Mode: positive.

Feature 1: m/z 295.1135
259.092:31 (C10H15N2O6+ (2 H2O lost)), 211.071:100 (C9H11N2O4+ (CH8O4 lost)), 200.053:15, 195.076:14 (C9H11N2O3+), 194.045:73 (C9H8NO4+), 182.045:14 (C8H8NO4+), 172.061:17 (C7H10NO4+), 166.050:27 (C8H8NO3+), 165.065:18 (C8H9N2O2+), 154.049:43 (C7H8NO3+), 152.034:35 (C7H6NO3+), 150.055:25 (C8H8NO2+), 143.058:15, 138.056:15 (C7H8NO2+), 122.061:21 (C7H8NO+), 116.071:39 (C5H10NO2+), 108.045:18 (C6H6NO+), 97.029:14 (C5H5O2+)
Result: C10H19N2O8+; most likely C10H18N2O8 as [M+H]+. No structure assigned. RT = 0.3 min.
Candidates for C10H18N2O8 [M+H]+, with the chance of each: 15% NC(=O)CC(NC(C=O)C(O)C(O)C(O)CO)C(=O)O (in silico) | 12% Fructose-asparagine, NC(=O)CC(NCC(=O)C(O)C(O)C(O)CO)C(=O)O | 5% NC(=O)CC(NCC1(O)OCC(O)C(O)C1O)C(=O)O | 68% other

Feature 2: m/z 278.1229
262.126:10, 261.114:9, 260.113:78 (C11H18NO6+ (H2O lost)), 244.117:14, 242.102:94 (C11H16NO5+ (2 H2O lost)), 232.118:53 (C10H18NO5+ (CH2O2 lost)), 216.123:38 (C10H18NO4+ (CH2O3 lost)), 215.110:11, 214.107:100 (C10H16NO4+ (CH2O2 + H2O lost)), 198.113:18 (C10H16NO3+ (CH4O4 lost)), 196.097:22 (C10H14NO3+ (CH6O4 lost)), 154.087:17 (C8H12NO2+), 142.084:9, 128.071:68 (C6H10NO2+), 127.039:11 (C6H7O3+), 116.071:16 (C5H10NO2+), 112.076:14 (C6H10NO+), 100.076:17 (C5H10NO+)
Result: C11H20NO7+; most likely C11H19NO7 as [M+H]+. No structure assigned. Likely class: Carboxylic acids and derivatives. RT = 0.3 min.
Candidates for C11H19NO7 [M+H]+, with the chance of each: 25% O=C(CN1CCCC1C(=O)O)C(O)C(O)C(O)CO | 12% O=C(O)C1CCCN1CC1(O)OCC(O)C(O)C1O | 7% N-(1-Deoxy-1-fructosyl)proline, O=C(O)C1CCCN1CC1(O)OC(CO)C(O)C1O | 5% O=C(O)C1CCCN1C1C(O)OC(CO)C(O)C1O | 51% other

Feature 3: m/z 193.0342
139.002:63, 129.018:28 (C5H5O4+ (CH2O2 + H2O lost)), 115.003:9 (C4H3O4+ (C2H6O3 lost)), 112.011:7, 111.008:100 (C5H3O3+ (CH6O4 lost)), 87.008:15 (C3H3O3+), 68.998:45
Result: Composition C6H9O7+; not identified further. This ion alone may not settle the call. RT = 0.4 min

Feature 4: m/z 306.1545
289.148:6, 288.144:48 (C13H22NO6+ (H2O lost)), 271.137:14, 270.133:100 (C13H20NO5+ (2 H2O lost)), 242.102:19 (C11H16NO5+ (C2H8O2 lost)), 232.118:6 (C10H18NO5+ (C3H6O2 lost)), 226.107:8 (C11H16NO4+ (C2H8O3 lost)), 215.110:8, 214.107:70 (C10H16NO4+ (C3H8O3 lost)), 198.112:4 (C10H16NO3+), 196.096:14 (C10H14NO3+), 156.101:28 (C8H14NO2+), 154.086:9 (C8H12NO2+), 152.070:6 (C8H10NO2+), 144.102:31 (C7H14NO2+), 142.086:6 (C7H12NO2+), 128.107:10 (C7H14NO+), 112.076:8 (C6H10NO+)
Result: C13H24NO7+; most likely C13H23NO7 as [M+H]+. No structure assigned. Likely class: Carboxylic acids and derivatives. RT = 0.4 min.
Candidates for C13H23NO7 [M+H]+, with the chance of each: 15% CCOC(=O)C1CCCN1CC(=O)C(O)C(O)C(O)CO (in silico) | 3% CCOC(=O)C1CCCN1CC1(O)OC(CO)C(O)C1O (in silico) | 3% CCOC(=O)C1CCCN1CC1(O)OCC(O)C(O)C1O (in silico) | 79% other

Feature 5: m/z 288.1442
288.142:22, 271.137:11, 270.133:79 (C13H20NO5+ (H2O lost)), 242.103:25 (C11H16NO5+ (C2H6O lost)), 226.105:11, 214.107:100 (C10H16NO4+ (C3H6O2 lost)), 201.054:11, 196.095:25, 156.101:28, 154.088:10, 154.052:9, 152.070:11 (C8H10NO2+), 144.102:50 (C7H14NO2+), 142.087:10 (C7H12NO2+), 128.105:15, 128.070:10 (C6H10NO2+), 127.040:19 (C6H7O3+), 112.075:14 (C6H10NO+)
Result: Composition C13H22NO6+; not identified further. RT = 0.5 min

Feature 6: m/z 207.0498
157.013:5 (C6H5O5+ (CH6O2 lost)), 143.034:38 (C6H7O4+ (CH2O2 + H2O lost)), 139.002:93, 129.018:25 (C5H5O4+ (C2H6O3 lost)), 125.023:6 (C6H5O3+ (CH6O4 lost)), 119.034:13, 112.012:5, 111.008:100 (C5H3O3+ (C2H8O4 lost)), 101.023:51 (C4H5O3+), 87.008:10 (C3H3O3+), 68.998:25
Result: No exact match. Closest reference: Citric acid, O=C(O)CC(O)(CC(=O)O)C(=O)O ([M+H]+ 193.0343), shifted by +14.0157 (+CH2). So [M+H]+ of C7H10O7. The link is tentative. RT = 0.5 min

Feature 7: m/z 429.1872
429.186:8 (precursor), 412.160:10 (C19H26NO9+ (NH3 lost)), 268.138:7, 267.135:40 (C13H19N2O4+), 251.112:5, 250.107:29 (C13H16NO4+), 226.024:6, 224.077:8 (C7H14NO7+), 221.128:12 (C12H17N2O2+), 207.049:14 (C7H11O7+), 189.039:9 (C7H9O6+), 171.028:6 (C7H7O5+), 161.044:18 (C6H9O5+), 143.033:34 (C6H7O4+), 138.091:23 (C8H12NO+), 130.050:11 (C5H8NO3+), 122.069:12, 121.065:100 (C8H9O+)
Result: C19H29N2O9+; most likely C19H28N2O9 as [M+H]+. No structure assigned. RT = 0.5 min.
Candidates for C19H28N2O9 [M+H]+, with the chance of each: 18% NC(CCC(=O)NCCc1ccc(OC2OC(CO)C(O)C(O)C2O)cc1)C(=O)O (in silico) | 4% NC(=O)CCC(NCCc1ccc(OC2OC(CO)C(O)C(O)C2O)cc1)C(=O)O (in silico) | 78% other

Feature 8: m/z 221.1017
160.076:69, 157.053:5, 143.035:8, 139.039:38 (C7H7O3+ (C2H10O3 lost)), 139.002:13, 130.056:6, 122.056:5, 121.029:12 (C7H5O2+), 117.057:5, 115.055:7, 111.044:100 (C6H7O2+), 111.006:5, 105.044:11, 97.029:19 (C5H5O2+), 95.050:20, 93.034:17 (C6H5O+), 85.029:5 (C4H5O2+), 83.050:35 (C5H7O+)
Result: C9H17O6+; most likely C9H16O6 as [M+H]+. No structure assigned. RT = 0.5 min

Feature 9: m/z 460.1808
243.084:5, 243.048:6, 242.099:22, 240.082:7, 208.059:5 (C10H10NO4+), 167.088:13, 166.086:91 (C9H12NO2+), 164.069:7, 153.056:5, 149.060:9 (C9H9O2+), 131.049:7 (C9H7O+), 127.042:5, 122.056:5, 121.084:12, 120.081:100 (C8H10N+)
Result: Composition C20H30NO11+; not identified further. Likely class: Carboxylic acids and derivatives. RT = 0.6 min

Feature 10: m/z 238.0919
185.043:4 (C8H9O5+ (2 H2O + NH3 lost)), 157.050:23 (C7H9O4+ (CH7NO3 lost)), 157.013:14 (C6H5O5+ (C2H11NO2 lost)), 140.007:6, 139.002:100, 133.049:10 (C5H9O4+), 129.018:26 (C5H5O4+), 115.039:11 (C5H7O3+), 111.007:39 (C5H3O3+), 68.998:4
Result: C8H16NO7+; most likely C8H12O7 as [M+NH4]+. No structure assigned. Likely class: Carboxylic acids and derivatives. RT = 0.9 min.
Candidates for C8H12O7 [M+NH4]+, with the chance of each: 24% 2-(2-ethoxy-2-oxoethyl)-2-hydroxybutanedioic acid, CCOC(=O)CC(O)(CC(=O)O)C(=O)O | 6% 3-ethoxycarbonyl-3-hydroxypentanedioic acid, CCOC(=O)C(O)(CC(=O)O)CC(=O)O | 70% other

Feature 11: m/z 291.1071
231.049:6 (C9H11O7+ (C3H8O lost)), 213.038:11 (C9H9O6+ (C3H10O2 lost)), 147.027:6, 145.047:5, 129.018:18 (C5H5O4+), 127.039:100 (C6H7O3+), 109.028:70 (C6H5O2+), 105.018:5 (C3H5O4+), 99.044:30 (C5H7O2+), 97.028:8 (C5H5O2+), 87.008:32 (C3H3O3+), 85.030:50, 81.034:43 (C5H5O+), 69.035:22
Result: Composition C12H19O8+; not identified further. Likely class: Organooxygen compounds. RT = 1.2 min.
Candidates for C12H20O9 [M+H-H2O]+, with the chance of each: 18% CC(C)OC1OC(COC(=O)CC(=O)O)C(O)C(O)C1O (in silico) | 82% other

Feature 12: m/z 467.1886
467.188:40 (precursor), 306.140:26, 305.137:100 (C15H22NaO5+), 287.126:12 (C15H20NaO4+)
Result: C21H32NaO10+; most likely C21H32O10 as [M+Na]+. No structure assigned. RT = 1.6 min

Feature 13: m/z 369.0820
178.057:24, 177.055:100 (C10H9O3+), 150.064:4, 149.059:8 (C9H9O2+), 147.043:21 (C9H7O2+), 146.032:8, 145.029:71 (C9H5O2+), 117.035:18
Result: C16H17O10+; most likely C16H16O10 as [M+H]+. No structure assigned. RT = 2.6 min

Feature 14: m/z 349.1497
187.060:8 (C8H11O5+), 145.048:12, 127.039:100 (C6H7O3+), 109.028:37 (C6H5O2+), 103.039:41 (C4H7O3+), 99.043:31 (C5H7O2+), 97.030:6, 85.030:28, 81.035:13
Result: Composition C15H25O9+; not identified further. RT = 2.7 min.
Candidates for C15H26O10 [M+H-H2O]+, with the chance of each: 30% CC(C)OC1OC(COC(=O)CC(C)(O)CC(=O)O)C(O)C(O)C1O | 7% CC(C)OC1OC(CO)C(OC(=O)CC(C)(O)CC(=O)O)C(O)C1O | 63% other

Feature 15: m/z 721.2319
380.105:15, 379.101:100, 366.123:6, 365.121:25, 217.047:4 (C10H10NaO4+), 185.042:16 (C6H10NaO5+)
Result: C32H42NaO17+; most likely C32H42O17 as [M+Na]+. No structure assigned. RT = 2.9 min

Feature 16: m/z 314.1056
193.085:24 (C11H13O3+), 162.063:9, 161.060:100 (C10H9O2+), 143.060:6, 134.068:6, 133.065:47 (C9H9O+), 115.054:5 (C9H7+), 105.070:17 (C8H9+)
Result: Composition C14H20NO5S+; not identified further. RT = 3.1 min

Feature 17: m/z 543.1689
543.168:100 (precursor), 383.121:3, 382.118:17, 381.116:75 (C16H22NaO9+), 219.062:8 (C10H12NaO4+), 207.066:4 (C11H11O4+), 178.060:3, 177.055:20 (C10H9O3+), 145.026:4 (C7H6NaO2+)
Result: C22H32NaO14+; most likely C22H32O14 as [M+Na]+. No structure assigned. RT = 3.1 min

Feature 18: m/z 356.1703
338.159:50 (C17H24NO6+ (H2O lost)), 321.153:17, 320.149:100 (C17H22NO5+ (2 H2O lost)), 272.128:24 (C16H18NO3+ (CH8O4 lost)), 265.127:13, 264.122:77 (C14H18NO4+ (C3H8O3 lost)), 246.112:38 (C14H16NO3+), 206.120:14, 202.087:25, 198.091:11, 194.117:45 (C11H16NO2+), 162.091:19 (C10H12NO+), 161.067:10, 144.080:15 (C10H10N+), 135.080:15 (C9H11O+), 132.081:45 (C9H10N+), 127.038:11, 120.081:81 (C8H10N+)
Result: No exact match. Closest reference: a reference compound, O=CC(NC(Cc1ccccc1)C(=O)O)C(O)C(O)C(O)CO ([M+H]+ 328.1391), shifted by +28.0313 (+C2H4). So [M+H]+ of C17H25NO7. The formula is firmer than the structure. RT = 3.2 min

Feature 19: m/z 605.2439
264.133:14, 263.128:95 (C15H19O4+), 246.121:9, 245.117:71 (C15H17O3+), 234.121:15, 233.117:100 (C14H17O3+), 227.107:10 (C15H15O2+), 217.121:12, 216.111:7, 215.107:49 (C14H15O2+), 203.106:13 (C13H15O2+), 199.111:8 (C14H15O+), 193.086:14 (C11H13O3+), 188.115:6, 187.112:41 (C13H15O+), 173.096:7 (C12H13O+), 161.060:13 (C10H9O2+), 135.080:61 (C9H11O+)
Result: Composition C27H41O15+; not identified further. Likely class: Prenol lipids. RT = 3.2 min

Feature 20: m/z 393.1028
231.048:5, 213.041:8, 145.049:17 (C6H9O4+), 129.018:9 (C5H5O4+), 128.040:8, 127.039:100 (C6H7O3+), 109.029:32 (C6H5O2+), 103.040:18 (C4H7O3+), 99.044:23 (C5H7O2+), 97.028:13 (C5H5O2+), 87.007:6 (C3H3O3+), 85.029:14 (C4H5O2+), 81.035:4
Result: Composition C15H21O12+; not identified further. RT = 3.3 min

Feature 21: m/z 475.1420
475.142:100 (precursor), 432.155:20, 431.152:74 (C17H28NaO11+ (CO2 lost)), 413.141:11 (C17H26NaO10+ (CH2O3 lost)), 389.142:17 (C15H26NaO10+ (C3H2O3 lost)), 372.138:4, 371.132:13, 370.159:4, 369.152:25 (C16H26NaO8+), 331.101:4, 329.086:4 (C14H17O9+), 287.110:9 (C11H20NaO7+), 269.099:7 (C11H18NaO6+), 193.083:4 (C9H14NaO3+), 185.043:13, 161.060:12 (C10H9O2+), 145.049:4 (C6H9O4+), 127.039:8 (C6H7O3+)
Result: C18H28NaO13+; most likely C18H28O13 as [M+Na]+. No structure assigned. RT = 3.3 min

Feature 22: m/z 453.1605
339.073:4, 273.061:4 (C11H13O8+), 253.070:4, 231.049:15, 213.038:13 (C9H9O6+), 147.030:5, 145.049:18 (C6H9O4+), 129.017:5, 128.042:6, 127.039:100 (C6H7O3+), 109.028:29 (C6H5O2+), 103.040:15 (C4H7O3+), 99.045:14 (C5H7O2+), 97.029:8 (C5H5O2+), 85.029:9 (C4H5O2+)
Result: C18H29O13+; most likely C18H28O13 as [M+H]+. No structure assigned. Likely class: Saccharolipids. RT = 3.3 min

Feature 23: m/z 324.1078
178.058:9, 177.054:100 (C10H9O3+), 149.059:14 (C9H9O2+), 146.031:6, 145.028:70 (C9H5O2+), 117.034:11 (C8H5O+)
Result: Composition C15H18NO7+; not identified further. RT = 3.3 min

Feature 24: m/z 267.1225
231.100:9, 208.104:6, 207.102:39 (C12H15O3+ (C2H4O2 lost)), 203.106:20 (C13H15O2+ (CH2O2 + H2O lost)), 190.094:16, 190.058:7, 189.091:100 (C12H13O2+ (C2H6O3 lost)), 189.055:60 (C11H9O3+ (C3H10O2 lost)), 177.055:8 (C10H9O3+ (C4H10O2 lost)), 175.108:5, 174.067:11 (C11H10O2+•), 171.080:24 (C12H11O+ (C2H8O4 lost)), 161.095:13 (C11H13O+), 161.060:29 (C10H9O2+), 149.060:20 (C9H9O2+), 147.044:49 (C9H7O2+), 143.086:6 (C11H11+), 133.065:19 (C9H9O+)
Result: C14H19O5+; most likely C14H18O5 as [M+H]+. No structure assigned. Likely class: Coumarans. RT = 3.5 min.
Candidates for C14H18O5 [M+H]+, with the chance of each: 26% CC(C)(O)C1Cc2c(ccc(CCC(=O)O)c2O)O1 | 20% CC(C)(O)C1Cc2ccc(CCC(=O)O)c(O)c2O1 | 4% CC(C)(O)C1Cc2cc(CCC(=O)O)c(O)cc2O1 (in silico) | 4% CC1(C)Oc2cc(O)c(CCC(=O)O)cc2CC1O | 46% other

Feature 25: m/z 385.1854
224.136:9, 223.133:100 (C13H19O3+), 205.124:6, 177.124:6, 177.054:36 (C10H9O3+), 163.112:5 (C11H15O+), 163.076:6, 149.096:5 (C10H13O+), 149.059:15 (C9H9O2+), 148.047:5, 147.044:47 (C9H7O2+), 145.028:21 (C9H5O2+), 138.100:9, 137.096:73 (C9H13O+), 121.064:25 (C8H9O+), 119.050:6, 109.066:21
Result: C19H29O8+; most likely C19H28O8 as [M+H]+. No structure assigned. RT = 3.6 min.
Candidates for C19H28O8 [M+H]+, with the chance of each: 10% CC1=CC(=O)CC(C)(C)C1C=CC(=O)COC1OC(CO)C(O)C(O)C1O (in silico) | 7% Excoecarioside B, CC1C=CC2(O1)C(COC1OC(CO)C(O)C(O)C1O)=CC(=O)CC2(C)C | 83% other

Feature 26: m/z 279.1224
233.114:7, 229.086:9 (C14H13O3+ (CH6O2 lost)), 220.103:12, 219.102:100 (C13H15O3+ (C2H4O2 lost)), 205.085:6 (C12H13O3+ (C3H6O2 lost)), 204.078:20 (C12H12O3+•), 201.090:10 (C13H13O2+ (C2H6O3 lost)), 191.106:11 (C12H15O2+ (C3H4O3 lost)), 191.071:16, 189.053:8, 187.073:8, 186.067:6, 178.058:10, 177.055:73 (C10H9O3+), 173.096:7 (C12H13O+), 159.080:14 (C11H11O+), 131.086:10 (C10H11+), 121.064:8 (C8H9O+)
Result: C15H19O5+; most likely C15H18O5 as [M+H]+. No structure assigned. RT = 3.6 min

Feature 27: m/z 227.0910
181.085:9 (C10H13O3+ (CH2O2 lost)), 168.074:9, 167.070:100 (C9H11O3+ (C2H4O2 lost)), 155.070:5 (C8H11O3+ (C3H4O2 lost)), 139.075:7 (C8H11O2+ (C3H4O3 lost)), 137.060:16 (C8H9O2+ (C3H6O3 lost)), 109.064:12 (C7H9O+), 108.056:4
Result: C11H15O5+; most likely C11H14O5 as [M+H]+. No structure assigned. RT = 3.7 min.
Candidates for C11H14O5 [M+H]+, with the chance of each: 13% 1-(2-hydroxy-4,6-dimethoxyphenyl)-2-methoxyethan-1-one, COCC(=O)c1c(O)cc(OC)cc1OC | 9% 3-(4-hydroxy-2,6-dimethoxyphenyl)propanoic acid, COc1cc(O)cc(OC)c1CCC(=O)O | 7% 3-(2-hydroxy-4,6-dimethoxyphenyl)propanoic acid, COc1cc(O)c(CCC(=O)O)c(OC)c1 | 71% other

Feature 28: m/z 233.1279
216.103:11 (C13H14NO2+ (NH3 lost)), 174.091:28 (C11H12NO+ (C2H5NO lost)), 170.058:13, 160.079:7, 159.092:73 (C10H11N2+ tryptophan immonium), 146.061:25 (C9H8NO+ (C4H9NO lost)), 144.080:40 (C10H10N+ (C3H7NO2 lost)), 143.073:100 (C10H9N+•), 142.065:25 (C10H8N+ (C3H9NO2 lost)), 135.081:7, 133.084:9, 132.080:84 (C9H10N+ (*Cc1c[nH]c2ccccc12)), 131.070:5, 130.065:39 (C9H8N+ indolylmethyl (quinolinium)), 118.065:15 (C8H8N+ (*c1c[nH]c2ccccc12)), 117.057:15 (C8H7N+•), 115.055:10 (C9H7+)
Result: Neutral formula C13H16N2O2 ([M+H]+); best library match Tryptophan ethyl ester, SMILES CCOC(=O)C(N)Cc1c[nH]c2ccccc12. Belongs to Organic acids and derivatives / Carboxylic acids and derivatives. RT = 3.7 min

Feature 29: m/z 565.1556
565.155:14 (precursor), 434.117:12, 433.113:49 (C21H21O10+), 416.105:9, 415.102:40 (C21H19O9+), 398.094:8, 397.092:37 (C21H17O8+), 379.081:23, 367.082:17 (C20H15O7+), 349.071:7, 338.075:10, 337.071:35 (C19H13O6+), 323.091:6 (C19H15O5+), 314.074:20, 313.071:100 (C17H13O6+), 295.059:6 (C17H11O5+), 284.063:8, 283.060:40 (C16H11O5+)
Result: C26H29O14+; most likely C26H28O14 as [M+H]+. No structure assigned. RT = 3.7 min.
Candidates for C26H28O14 [M+H]+, with the chance of each: 34% O=c1cc(-c2ccc(O)cc2)oc2c(C3OC(CO)C(O)C(O)C3OC3OCC(O)C(O)C3O)c(O)cc(O)c12 | 13% Isovitexin 2''-O-arabinoside, O=c1cc(-c2ccc(O)cc2)oc2cc(O)c(C3OC(CO)C(O)C(O)C3OC3OCC(O)C(O)C3O)c(O)c12 | 53% other

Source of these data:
Source given for the study: food metagenome
Instrument: maXis
This injection: extract: ethanol; method: C18 RP-UHPLC, Bruker maXis Impact Q-TOF, positive mode LC-MS/MS; material: food and beverage
Study: Global Foodomics dataset 3500
